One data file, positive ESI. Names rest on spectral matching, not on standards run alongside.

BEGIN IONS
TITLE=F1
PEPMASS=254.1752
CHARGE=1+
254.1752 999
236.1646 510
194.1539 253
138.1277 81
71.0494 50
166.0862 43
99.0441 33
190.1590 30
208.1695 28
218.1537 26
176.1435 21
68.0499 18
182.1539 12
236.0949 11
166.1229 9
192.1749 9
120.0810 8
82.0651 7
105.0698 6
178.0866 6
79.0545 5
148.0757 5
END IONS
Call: Likely formula C14H23NO3 ([M+H]+, ion C14H24NO3+). (p = 0.77). Observed at 2.6 min.
Peaks:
  71.0494 = C4H7O+
  99.0441 = C5H7O2+
  138.1277 = C9H16N+
  166.0862 = C9H12NO2+ (C5H12O lost)
  176.1435 = C12H18N+ (C2H6O3 lost)
  190.1590 = C13H20N+ (CH2O2 + H2O lost)
  194.1539 = C12H20NO+ (C2H4O2 lost)
  208.1695 = C13H22NO+ (CH2O2 lost)
  218.1537 = C14H20NO+ (2 H2O lost)
  236.1646 = C14H22NO2+ (H2O lost)
  254.1752 = precursor

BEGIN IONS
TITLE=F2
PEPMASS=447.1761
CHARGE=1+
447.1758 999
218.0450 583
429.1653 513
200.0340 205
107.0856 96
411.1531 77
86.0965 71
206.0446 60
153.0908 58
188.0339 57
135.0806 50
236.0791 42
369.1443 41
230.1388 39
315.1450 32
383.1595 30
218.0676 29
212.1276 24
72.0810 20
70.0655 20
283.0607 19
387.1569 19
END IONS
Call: Likely formula C22H26N2O8 ([M+H]+, ion C22H27N2O8+). (p = 0.82). Observed at 2.6 min.
Peaks:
  86.0965 = C5H12N+
  107.0856 = C8H11+
  153.0908 = C9H13O2+
  188.0339 = C10H6NO3+
  200.0340 = C11H6NO3+
  206.0446 = C10H8NO4+
  212.1276 = C11H18NO3+
  218.0450 = C11H8NO4+
  230.1388 = C11H20NO4+
  315.1450 = C15H23O7+
  369.1443 = C20H21N2O5+ (C2H6O3 lost)
  383.1595 = C21H23N2O5+ (CH2O2 + H2O lost)
  429.1653 = C22H25N2O7+ (H2O lost)
  447.1758 = precursor

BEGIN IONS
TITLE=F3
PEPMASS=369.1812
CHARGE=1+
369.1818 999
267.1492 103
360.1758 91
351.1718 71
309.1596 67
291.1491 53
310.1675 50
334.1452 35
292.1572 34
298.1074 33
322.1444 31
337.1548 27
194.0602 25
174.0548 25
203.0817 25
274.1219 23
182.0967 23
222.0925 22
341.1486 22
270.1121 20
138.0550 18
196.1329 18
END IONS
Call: Likely formula C21H24N2O4 ([M+H]+, ion C21H25N2O4+). (p = 0.90). Observed at 2.6 min.
Peaks:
  138.0550 = C7H8NO2+
  174.0548 = C10H8NO2+
  182.0967 = C13H12N+
  194.0602 = C13H8NO+
  196.1329 = C11H18NO2+
  203.0817 = C11H11N2O2+
  267.1492 = C17H19N2O+
  270.1121 = C16H16NO3+ (C5H9NO lost)
  274.1219 = C19H16NO+ (C2H9NO3 lost)
  291.1491 = C19H19N2O+ (C2H6O3 lost)
  292.1572 = C19H20N2O+•
  298.1074 = C17H16NO4+ (C4H9N lost)
  309.1596 = C19H21N2O2+ (C2H4O2 lost)
  310.1675 = C19H22N2O2+•
  322.1444 = C20H20NO3+ (CH5NO lost)
  337.1548 = C20H21N2O3+ (CH4O lost)
  341.1486 = C19H21N2O4+ (C2H4 lost)
  351.1718 = C21H23N2O3+ (H2O lost)
  369.1818 = precursor

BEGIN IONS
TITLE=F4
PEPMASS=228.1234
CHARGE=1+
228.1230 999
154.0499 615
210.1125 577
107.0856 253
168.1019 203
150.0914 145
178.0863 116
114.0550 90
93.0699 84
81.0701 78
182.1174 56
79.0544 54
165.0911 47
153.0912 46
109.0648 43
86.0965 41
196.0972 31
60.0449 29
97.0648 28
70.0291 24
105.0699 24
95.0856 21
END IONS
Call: The ion is C11H18NO4+. (p = 1.00). Observed at 2.6 min.
Peaks:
  60.0449 = C2H6NO+
  79.0544 = C6H7+
  81.0701 = C6H9+
  86.0965 = C5H12N+
  93.0699 = C7H9+
  97.0648 = C6H9O+
  107.0856 = C8H11+
  109.0648 = C7H9O+
  114.0550 = C5H8NO2+
  150.0914 = C9H12NO+ (C2H6O3 lost)
  153.0912 = C9H13O2+ (C2H5NO2 lost)
  154.0499 = C7H8NO3+ (C4H10O lost)
  165.0911 = C10H13O2+ (CH5NO2 lost)
  168.1019 = C9H14NO2+ (C2H4O2 lost)
  178.0863 = C10H12NO2+ (CH6O2 lost)
  182.1174 = C10H16NO2+ (CH2O2 lost)
  196.0972 = C10H14NO3+ (CH4O lost)
  210.1125 = C11H16NO3+ (H2O lost)
  228.1230 = precursor

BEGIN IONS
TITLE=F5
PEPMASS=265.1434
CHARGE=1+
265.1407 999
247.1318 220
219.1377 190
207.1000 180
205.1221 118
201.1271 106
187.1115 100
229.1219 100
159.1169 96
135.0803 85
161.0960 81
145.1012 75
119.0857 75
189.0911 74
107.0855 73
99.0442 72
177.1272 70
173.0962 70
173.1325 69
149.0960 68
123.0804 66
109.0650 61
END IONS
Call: C15H22O5, seen as [M+H-H2O]+. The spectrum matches artemisinin, CC1CCC2C(C)C(=O)OC3OC4(C)CCC1C32OO4 (MSI level 2). Isomers are not excluded. Observed at 2.7 min.
Peaks:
  99.0442 = C5H7O2+
  107.0855 = C8H11+
  109.0650 = C7H9O+
  119.0857 = C9H11+
  149.0960 = C10H13O+
  161.0960 = C11H13O+
  173.0962 = C12H13O+ (C3H8O3 lost)
  177.1272 = C12H17O+ (C3H4O3 lost)
  187.1115 = C13H15O+ (C2H6O3 lost)
  189.0911 = C12H13O2+ (C3H8O2 lost)
  201.1271 = C14H17O+ (CH2O2 + H2O lost)
  205.1221 = C13H17O2+ (C2H4O2 lost)
  219.1377 = C14H19O2+ (CH2O2 lost)
  229.1219 = C15H17O2+ (2 H2O lost)
  265.1407 = precursor

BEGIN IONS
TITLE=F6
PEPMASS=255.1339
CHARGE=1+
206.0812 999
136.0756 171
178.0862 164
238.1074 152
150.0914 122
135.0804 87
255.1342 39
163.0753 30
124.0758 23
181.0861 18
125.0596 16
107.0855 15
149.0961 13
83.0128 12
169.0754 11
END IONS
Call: Likely formula C12H15NO4 ([M+NH4]+, ion C12H19N2O4+). (p = 0.75). Observed at 2.7 min.
Peaks:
  136.0756 = C8H10NO+
  150.0914 = C9H12NO+
  178.0862 = C10H12NO2+ (C2H7NO2 lost)
  206.0812 = C11H12NO3+ (CH7NO lost)
  238.1074 = C12H16NO4+ (NH3 lost)
  255.1342 = precursor

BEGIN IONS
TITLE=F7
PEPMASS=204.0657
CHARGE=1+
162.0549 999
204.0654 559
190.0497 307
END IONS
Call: Likely formula C11H9NO3 ([M+H]+, ion C11H10NO3+). Class: Quinolines and derivatives. (p = 0.98). Observed at 2.7 min.
Ranked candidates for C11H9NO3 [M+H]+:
  methyl 4-oxo-1H-quinoline-2-carboxylate, COC(=O)c1cc(=O)c2ccccc2[nH]1: 0.25
  not listed: 0.75
Peaks:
  162.0549 = C9H8NO2+ (C2H2O lost)
  190.0497 = C10H8NO3+ (CH2 lost)
  204.0654 = precursor

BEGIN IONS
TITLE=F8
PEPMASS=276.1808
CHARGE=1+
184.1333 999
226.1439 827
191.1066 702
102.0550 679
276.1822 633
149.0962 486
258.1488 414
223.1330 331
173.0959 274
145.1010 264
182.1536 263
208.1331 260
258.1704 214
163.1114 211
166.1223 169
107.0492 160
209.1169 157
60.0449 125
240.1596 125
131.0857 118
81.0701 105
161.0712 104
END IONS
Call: Likely formula C13H25NO5 ([M+H]+, ion C13H26NO5+). (p = 0.88). Observed at 2.7 min.
Peaks:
  60.0449 = C2H6NO+
  81.0701 = C6H9+
  102.0550 = C4H8NO2+
  107.0492 = C7H7O+
  149.0962 = C10H13O+
  163.1114 = C11H15O+
  166.1223 = C10H16NO+
  173.0959 = C12H13O+
  182.1536 = C11H20NO+ (C2H6O4 lost)
  184.1333 = C10H18NO2+ (C3H8O3 lost)
  191.1066 = C12H15O2+ (CH11NO3 lost)
  208.1331 = C12H18NO2+ (CH8O3 lost)
  209.1169 = C12H17O3+ (CH9NO2 lost)
  223.1330 = C13H19O3+ (2 H2O + NH3 lost)
  226.1439 = C12H20NO3+ (CH6O2 lost)
  240.1596 = C13H22NO3+ (2 H2O lost)
  258.1704 = C13H24NO4+ (H2O lost)
  276.1822 = precursor

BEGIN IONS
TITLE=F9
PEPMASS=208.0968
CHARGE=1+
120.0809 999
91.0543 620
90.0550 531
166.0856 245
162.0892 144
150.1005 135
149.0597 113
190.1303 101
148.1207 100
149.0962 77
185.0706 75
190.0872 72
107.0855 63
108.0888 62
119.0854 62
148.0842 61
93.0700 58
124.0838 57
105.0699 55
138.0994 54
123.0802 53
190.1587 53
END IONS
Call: Likely formula C11H13NO3 ([M+H]+, ion C11H14NO3+). (p = 0.92). Observed at 2.7 min.
Ranked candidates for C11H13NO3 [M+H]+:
  N-acetylphenylalanine, CC(=O)NC(Cc1ccccc1)C(=O)O: 0.24
  not listed: 0.76
Peaks:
  90.0550 = C3H8NO2+
  91.0543 = C7H7+
  93.0700 = C7H9+
  105.0699 = C8H9+
  107.0855 = C8H11+
  119.0854 = C9H11+ (C2H3NO3 lost)
  120.0809 = C8H10N+ (C3H4O3 lost)
  149.0597 = C9H9O2+ (C2H5NO lost)
  149.0962 = C10H13O+ (CHNO2 lost)
  166.0856 = C9H12NO2+ (C2H2O lost)
  190.0872 = C11H12NO2+ (H2O lost)

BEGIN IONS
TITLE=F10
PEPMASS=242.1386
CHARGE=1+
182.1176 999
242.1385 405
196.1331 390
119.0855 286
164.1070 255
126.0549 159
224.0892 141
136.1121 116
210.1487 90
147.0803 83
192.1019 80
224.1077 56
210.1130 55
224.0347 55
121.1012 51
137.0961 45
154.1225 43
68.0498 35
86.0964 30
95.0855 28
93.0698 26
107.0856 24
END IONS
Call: The ion is C12H20NO4+. (p = 0.99). Observed at 2.8 min.
Peaks:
  119.0855 = C9H11+
  126.0549 = C6H8NO2+
  136.1121 = C9H14N+
  137.0961 = C9H13O+
  147.0803 = C10H11O+ (C2H9NO3 lost)
  154.1225 = C9H16NO+ (C3H4O3 lost)
  164.1070 = C10H14NO+ (C2H6O3 lost)
  182.1176 = C10H16NO2+ (C2H4O2 lost)
  192.1019 = C11H14NO2+ (CH6O2 lost)
  196.1331 = C11H18NO2+ (CH2O2 lost)
  210.1130 = C11H16NO3+ (CH4O lost)
  242.1385 = precursor

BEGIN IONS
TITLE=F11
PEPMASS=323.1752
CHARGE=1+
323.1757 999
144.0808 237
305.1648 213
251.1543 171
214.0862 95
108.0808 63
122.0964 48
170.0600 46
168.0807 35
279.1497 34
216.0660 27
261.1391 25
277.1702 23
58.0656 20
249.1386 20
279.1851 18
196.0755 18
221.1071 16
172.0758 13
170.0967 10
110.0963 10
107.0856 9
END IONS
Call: The ion is C20H23N2O2+. (p = 1.00). Observed at 2.8 min.
Peaks:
  58.0656 = C3H8N+
  108.0808 = C7H10N+
  110.0963 = C7H12N+
  122.0964 = C8H12N+
  144.0808 = C10H10N+
  168.0807 = C12H10N+
  170.0600 = C11H8NO+
  170.0967 = C12H12N+
  172.0758 = C11H10NO+
  196.0755 = C13H10NO+
  214.0862 = C13H12NO2+
  221.1071 = C15H13N2+
  249.1386 = C17H17N2+ (C3H6O2 lost)
  251.1543 = C17H19N2+ (C3H4O2 lost)
  261.1391 = C18H17N2+ (C2H6O2 lost)
  277.1702 = C19H21N2+ (CH2O2 lost)
  279.1497 = C18H19N2O+ (C2H4O lost)
  279.1851 = C19H23N2+ (CO2 lost)
  305.1648 = C20H21N2O+ (H2O lost)
  323.1757 = precursor

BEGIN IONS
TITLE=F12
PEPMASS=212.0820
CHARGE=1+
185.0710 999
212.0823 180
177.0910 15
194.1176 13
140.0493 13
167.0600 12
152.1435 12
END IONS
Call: Likely formula C12H9N3O ([M+H]+, ion C12H10N3O+). (p = 1.00). Observed at 2.8 min.
Ranked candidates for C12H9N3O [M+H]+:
  9H-pyrido[3,4-b]indole-3-carboxamide, NC(=O)c1cc2c(cn1)[nH]c1ccccc12: 0.18
  9H-Pyrido[3,4-b]indole-1-carboxamide, NC(=O)c1nccc2c1[nH]c1ccccc12: 0.17
  not listed: 0.65
Peaks:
  185.0710 = C11H9N2O+ (HCN lost)
  212.0823 = precursor

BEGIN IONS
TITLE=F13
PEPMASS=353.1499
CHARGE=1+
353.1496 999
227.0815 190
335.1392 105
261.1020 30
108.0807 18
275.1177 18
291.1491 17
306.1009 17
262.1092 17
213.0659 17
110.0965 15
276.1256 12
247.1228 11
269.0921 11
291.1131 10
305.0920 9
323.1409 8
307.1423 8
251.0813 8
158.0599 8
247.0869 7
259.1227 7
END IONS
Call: The ion is C20H21N2O4+. (p = 1.00). Observed at 2.8 min.
Peaks:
  108.0807 = C7H10N+
  110.0965 = C7H12N+
  158.0599 = C10H8NO+
  213.0659 = C12H9N2O2+
  227.0815 = C13H11N2O2+
  247.1228 = C17H15N2+
  251.0813 = C15H11N2O2+
  261.1020 = C17H13N2O+ (C3H8O3 lost)
  269.0921 = C15H13N2O3+ (C5H8O lost)
  275.1177 = C18H15N2O+ (C2H6O3 lost)
  291.1131 = C18H15N2O2+ (C2H6O2 lost)
  291.1491 = C19H19N2O+ (CH2O3 lost)
  305.0920 = C18H13N2O3+ (C2H8O lost)
  335.1392 = C20H19N2O3+ (H2O lost)
  353.1496 = precursor

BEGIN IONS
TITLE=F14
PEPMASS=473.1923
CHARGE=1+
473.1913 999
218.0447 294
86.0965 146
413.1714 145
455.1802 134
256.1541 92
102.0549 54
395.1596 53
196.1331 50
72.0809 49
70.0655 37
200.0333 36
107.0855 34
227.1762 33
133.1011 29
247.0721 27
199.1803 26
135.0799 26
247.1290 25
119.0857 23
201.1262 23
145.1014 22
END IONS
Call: Ion formula probably C24H29N2O8+. (p = 0.66). Observed at 2.8 min.
Peaks:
  70.0655 = C4H8N+
  72.0809 = C4H10N+
  86.0965 = C5H12N+
  102.0549 = C4H8NO2+
  107.0855 = C8H11+
  119.0857 = C9H11+
  196.1331 = C11H18NO2+
  200.0333 = C11H6NO3+
  218.0447 = C11H8NO4+
  227.1762 = C12H23N2O2+
  247.0721 = C12H11N2O4+
  247.1290 = C10H19N2O5+
  256.1541 = C13H22NO4+
  395.1596 = C22H23N2O5+ (C2H6O3 lost)
  413.1714 = C22H25N2O6+ (C2H4O2 lost)
  455.1802 = C24H27N2O7+ (H2O lost)
  473.1913 = precursor

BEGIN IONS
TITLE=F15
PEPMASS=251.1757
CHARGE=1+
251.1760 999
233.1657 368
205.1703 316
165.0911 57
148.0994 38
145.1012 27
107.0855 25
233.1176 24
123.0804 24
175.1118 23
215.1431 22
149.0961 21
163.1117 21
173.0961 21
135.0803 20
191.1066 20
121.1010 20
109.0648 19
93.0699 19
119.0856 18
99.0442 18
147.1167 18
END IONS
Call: The ion is C14H23N2O2+. (p = 0.97). Observed at 2.9 min.
Peaks:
  93.0699 = C7H9+
  99.0442 = C5H7O2+
  107.0855 = C8H11+
  109.0648 = C7H9O+
  119.0856 = C9H11+
  148.0994 = C9H12N2+•
  149.0961 = C10H13O+
  163.1117 = C11H15O+ (C3H8N2O lost)
  165.0911 = C10H13O2+ (C4H10N2 lost)
  173.0961 = C12H13O+ (C2H10N2O lost)
  175.1118 = C12H15O+ (C2H8N2O lost)
  191.1066 = C12H15O2+ (C2H8N2 lost)
  205.1703 = C13H21N2+ (CH2O2 lost)
  233.1657 = C14H21N2O+ (H2O lost)
  251.1760 = precursor

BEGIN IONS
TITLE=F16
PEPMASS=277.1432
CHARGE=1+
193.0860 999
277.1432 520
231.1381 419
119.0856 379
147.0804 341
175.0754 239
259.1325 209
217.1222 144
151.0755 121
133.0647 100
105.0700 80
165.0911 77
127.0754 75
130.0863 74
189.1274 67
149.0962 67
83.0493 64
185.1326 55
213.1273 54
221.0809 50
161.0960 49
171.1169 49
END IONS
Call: The ion is C16H21O4+. (p = 1.00). Observed at 2.9 min.
Peaks:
  83.0493 = C5H7O+
  105.0700 = C8H9+
  119.0856 = C9H11+
  127.0754 = C7H11O2+
  133.0647 = C9H9O+
  147.0804 = C10H11O+
  149.0962 = C10H13O+
  151.0755 = C9H11O2+
  161.0960 = C11H13O+
  165.0911 = C10H13O2+
  171.1169 = C13H15+
  175.0754 = C11H11O2+
  185.1326 = C14H17+ (C2H4O4 lost)
  189.1274 = C13H17O+ (C3H4O3 lost)
  193.0860 = C11H13O3+ (C5H8O lost)
  213.1273 = C15H17O+ (CH2O2 + H2O lost)
  217.1222 = C14H17O2+ (C2H4O2 lost)
  221.0809 = C12H13O4+ (C4H8 lost)
  231.1381 = C15H19O2+ (CH2O2 lost)
  259.1325 = C16H19O3+ (H2O lost)
  277.1432 = precursor

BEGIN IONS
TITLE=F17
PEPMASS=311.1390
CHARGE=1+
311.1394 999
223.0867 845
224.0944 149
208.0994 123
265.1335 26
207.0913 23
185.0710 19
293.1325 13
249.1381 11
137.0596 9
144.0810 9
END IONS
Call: Likely formula C18H18N2O3 ([M+H]+, ion C18H19N2O3+). (p = 0.93). Observed at 2.9 min.
Peaks:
  208.0994 = C14H12N2+•
  223.0867 = C14H11N2O+ (C4H8O2 lost)
  224.0944 = C14H12N2O+•
  311.1394 = precursor

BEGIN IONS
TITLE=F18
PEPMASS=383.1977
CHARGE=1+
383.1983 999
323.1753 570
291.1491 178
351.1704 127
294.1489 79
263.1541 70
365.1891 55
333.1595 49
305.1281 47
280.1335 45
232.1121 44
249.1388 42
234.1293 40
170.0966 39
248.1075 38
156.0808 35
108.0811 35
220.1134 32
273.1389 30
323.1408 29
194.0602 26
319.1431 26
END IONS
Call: Likely formula C22H26N2O4 ([M+H]+, ion C22H27N2O4+). (p = 0.92). Observed at 2.9 min.
Peaks:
  108.0811 = C7H10N+
  156.0808 = C11H10N+
  170.0966 = C12H12N+
  194.0602 = C13H8NO+
  232.1121 = C17H14N+
  248.1075 = C17H14NO+
  249.1388 = C17H17N2+
  263.1541 = C18H19N2+
  273.1389 = C19H17N2+
  280.1335 = C18H18NO2+
  291.1491 = C19H19N2O+ (C3H8O3 lost)
  294.1489 = C19H20NO2+ (C3H7NO2 lost)
  305.1281 = C19H17N2O2+ (C3H10O2 lost)
  319.1431 = C20H19N2O2+ (C2H8O2 lost)
  323.1753 = C20H23N2O2+ (C2H4O2 lost)
  333.1595 = C21H21N2O2+ (CH6O2 lost)
  351.1704 = C21H23N2O3+ (CH4O lost)
  383.1983 = precursor

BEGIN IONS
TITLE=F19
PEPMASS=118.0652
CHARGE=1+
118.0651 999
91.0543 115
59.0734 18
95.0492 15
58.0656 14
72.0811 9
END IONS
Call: The ion is C8H8N+. (p = 1.00). Observed at 3.0 min.
Peaks:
  91.0543 = C7H7+ (HCN lost)
  118.0651 = precursor

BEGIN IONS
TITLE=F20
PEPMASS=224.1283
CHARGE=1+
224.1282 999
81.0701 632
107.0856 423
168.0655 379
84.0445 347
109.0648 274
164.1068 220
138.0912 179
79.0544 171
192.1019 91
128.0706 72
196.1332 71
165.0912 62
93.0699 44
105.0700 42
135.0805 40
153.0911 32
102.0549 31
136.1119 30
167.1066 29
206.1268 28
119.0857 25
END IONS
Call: The ion is C12H18NO3+. (p = 0.98). Observed at 3.0 min.
Peaks:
  79.0544 = C6H7+
  81.0701 = C6H9+
  84.0445 = C4H6NO+
  93.0699 = C7H9+
  102.0549 = C4H8NO2+
  105.0700 = C8H9+
  107.0856 = C8H11+
  109.0648 = C7H9O+
  128.0706 = C6H10NO2+ (C6H8O lost)
  136.1119 = C9H14N+ (C3H4O3 lost)
  138.0912 = C8H12NO+ (C4H6O2 lost)
  153.0911 = C9H13O2+ (C3H5NO lost)
  164.1068 = C10H14NO+ (C2H4O2 lost)
  165.0912 = C10H13O2+ (C2H5NO lost)
  167.1066 = C10H15O2+ (C2H3NO lost)
  168.0655 = C8H10NO3+ (C4H8 lost)
  192.1019 = C11H14NO2+ (CH4O lost)
  196.1332 = C11H18NO2+ (CO lost)
  224.1282 = precursor

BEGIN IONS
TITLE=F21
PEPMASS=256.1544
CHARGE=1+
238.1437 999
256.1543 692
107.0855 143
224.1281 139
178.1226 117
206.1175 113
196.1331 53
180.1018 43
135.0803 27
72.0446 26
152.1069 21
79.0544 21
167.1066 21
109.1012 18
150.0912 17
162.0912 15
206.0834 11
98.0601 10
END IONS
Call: Likely formula C13H21NO4 ([M+H]+, ion C13H22NO4+). (p = 0.85). Observed at 3.0 min.
Peaks:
  107.0855 = C8H11+
  178.1226 = C11H16NO+ (C2H6O3 lost)
  180.1018 = C10H14NO2+ (C3H8O2 lost)
  196.1331 = C11H18NO2+ (C2H4O2 lost)
  206.1175 = C12H16NO2+ (CH6O2 lost)
  224.1281 = C12H18NO3+ (CH4O lost)
  238.1437 = C13H20NO3+ (H2O lost)
  256.1543 = precursor

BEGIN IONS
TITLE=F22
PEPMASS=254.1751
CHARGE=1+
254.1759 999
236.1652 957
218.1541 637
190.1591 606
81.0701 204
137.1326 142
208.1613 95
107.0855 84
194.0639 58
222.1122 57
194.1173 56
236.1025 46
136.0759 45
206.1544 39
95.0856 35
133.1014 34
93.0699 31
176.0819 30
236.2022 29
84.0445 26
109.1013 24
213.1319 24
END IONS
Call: Likely formula C14H23NO3 ([M+H]+, ion C14H24NO3+). (p = 0.78). Observed at 3.0 min.
Peaks:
  81.0701 = C6H9+
  107.0855 = C8H11+
  136.0759 = C8H10NO+
  137.1326 = C10H17+
  190.1591 = C13H20N+ (CH2O2 + H2O lost)
  194.1173 = C11H16NO2+ (C3H8O lost)
  206.1544 = C13H20NO+ (CH4O2 lost)
  218.1541 = C14H20NO+ (2 H2O lost)
  236.1652 = C14H22NO2+ (H2O lost)
  254.1759 = precursor

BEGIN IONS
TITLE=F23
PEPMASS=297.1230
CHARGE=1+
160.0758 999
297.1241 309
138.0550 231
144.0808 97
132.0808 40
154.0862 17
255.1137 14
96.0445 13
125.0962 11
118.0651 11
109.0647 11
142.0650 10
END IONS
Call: The ion is C17H17N2O3+. (p = 0.98). Observed at 3.1 min.
Peaks:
  138.0550 = C7H8NO2+
  144.0808 = C10H10N+
  160.0758 = C10H10NO+
  297.1241 = precursor

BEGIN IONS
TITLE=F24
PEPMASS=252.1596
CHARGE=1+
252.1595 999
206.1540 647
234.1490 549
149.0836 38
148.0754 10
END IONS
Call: Likely formula C14H21NO3 ([M+H]+, ion C14H22NO3+). (p = 0.93). Observed at 3.1 min.
Ranked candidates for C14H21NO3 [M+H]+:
  CC(C)CC(NCCc1ccc(O)cc1)C(=O)O: 0.10
  8-(5-hydroxy-6-methyl-2-pyridinyl)octanoic acid, Cc1nc(CCCCCCCC(=O)O)ccc1O: 0.06
  2-[(2-hydroxy-2-phenylethyl)amino]-4-methylpentanoic acid, CC(C)CC(NCC(O)c1ccccc1)C(=O)O: 0.05
  not listed: 0.79
Peaks:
  206.1540 = C13H20NO+ (CH2O2 lost)
  234.1490 = C14H20NO2+ (H2O lost)
  252.1595 = precursor

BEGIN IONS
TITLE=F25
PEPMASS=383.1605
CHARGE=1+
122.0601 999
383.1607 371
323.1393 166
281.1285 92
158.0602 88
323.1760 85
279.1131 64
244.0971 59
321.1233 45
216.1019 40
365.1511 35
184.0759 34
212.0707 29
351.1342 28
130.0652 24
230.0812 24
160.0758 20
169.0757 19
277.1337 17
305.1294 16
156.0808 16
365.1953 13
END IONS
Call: Likely formula C21H22N2O5 ([M+H]+, ion C21H23N2O5+). (p = 0.82). Observed at 3.1 min.
Ranked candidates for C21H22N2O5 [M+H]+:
  CCC12CC(O)(C(=O)OC)C3=Nc4ccccc4C34CCN(C(=O)C3OC31)C42: 0.06
  C=CC12CC(O)C(=O)N3CCC4(c5ccccc5NC(=O)C4(C(=O)OC)C1)C32: 0.04
  not listed: 0.90
Peaks:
  122.0601 = C7H8NO+
  158.0602 = C10H8NO+
  244.0971 = C14H14NO3+
  279.1131 = C17H15N2O2+
  281.1285 = C17H17N2O2+
  321.1233 = C19H17N2O3+ (C2H6O2 lost)
  323.1393 = C19H19N2O3+ (C2H4O2 lost)
  383.1607 = precursor

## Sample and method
Source given for the study: environmental samples
MS platform: Q Exactive
Method: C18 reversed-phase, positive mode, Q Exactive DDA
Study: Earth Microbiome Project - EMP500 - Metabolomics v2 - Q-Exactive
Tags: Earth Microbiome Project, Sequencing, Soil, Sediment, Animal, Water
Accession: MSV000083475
